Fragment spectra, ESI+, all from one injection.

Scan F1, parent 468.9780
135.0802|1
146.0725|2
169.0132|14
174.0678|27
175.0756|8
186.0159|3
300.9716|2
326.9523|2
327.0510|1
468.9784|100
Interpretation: No confident match or formula. RT = 7.8 min

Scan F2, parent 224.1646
85.0286|10 [C4H5O2+ loss of C9H17N]
86.0319|5
110.1045|3
140.1151|4
152.1072|4 [C9H14NO+ loss of C4H8O]
163.0993|3
164.1067|22 [C10H14NO+ loss of C3H8O]
178.1219|4 [C11H16NO+ loss of C2H6O]
206.1541|70 [C13H20NO+ loss of H2O]
224.1646|100 [precursor]
Interpretation: The ion is C13H22NO2+. (p = 0.99). RT = 7.8 min

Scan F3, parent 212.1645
81.0701|23 [C6H9+ loss of C6H13NO2]
83.0857|30 [C6H11+ loss of C6H11NO2]
93.0700|25 [C7H9+ loss of C5H13NO2]
107.0856|20 [C8H11+ loss of C4H11NO2]
121.1012|15
149.1326|58 [C11H17+ loss of CH5NO2]
166.1592|90 [C11H20N+ loss of CH2O2]
167.1433|19 [C11H19O+ loss of CH3NO]
194.1539|18 [C12H20NO+ loss of H2O]
212.1646|100 [precursor]
Interpretation: The ion is C12H22NO2+. (p = 1.00). RT = 7.9 min

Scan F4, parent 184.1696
79.0545|9 [C6H7+ loss of C5H15NO]
81.0700|2 [C6H9+ loss of C5H13NO]
83.0857|2 [C6H11+ loss of C5H11NO]
107.0856|7 [C8H11+ loss of C3H11NO]
113.1072|3
114.0914|8 [C6H12NO+ loss of C5H10]
124.1122|29 [C8H14N+ loss of C3H8O]
152.1072|6
170.1177|19
184.1697|100 [precursor]
Interpretation: The ion is C11H22NO+. (p = 0.98). RT = 7.9 min

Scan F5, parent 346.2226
111.0441|12 [C6H7O2+]
123.0806|13 [C8H11O+]
163.1118|14 [C11H15O+ loss of C6H17NO5]
181.1225|15 [C11H17O2+ loss of C6H15NO4]
191.1068|24
209.1170|12
227.1280|37 [C12H19O4+ loss of C5H13NO2]
251.1644|56 [C15H23O3+ loss of C2H9NO3]
279.1593|100 [C16H23O4+ loss of CH9NO2]
311.1854|17 [C17H27O5+ loss of H2O + NH3]
Interpretation: C17H32NO6+; most likely C17H28O6 as [M+NH4]+. No structure assigned. (p = 0.99). RT = 7.9 min

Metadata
Source given for the study: environmental samples
Study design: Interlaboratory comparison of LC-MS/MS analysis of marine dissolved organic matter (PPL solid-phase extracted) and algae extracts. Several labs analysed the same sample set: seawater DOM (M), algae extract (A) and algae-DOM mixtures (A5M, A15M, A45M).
Extract: PPL solid-phase extraction
Material: algae extract 45% in marine DOM
Method: laboratory 1
Title: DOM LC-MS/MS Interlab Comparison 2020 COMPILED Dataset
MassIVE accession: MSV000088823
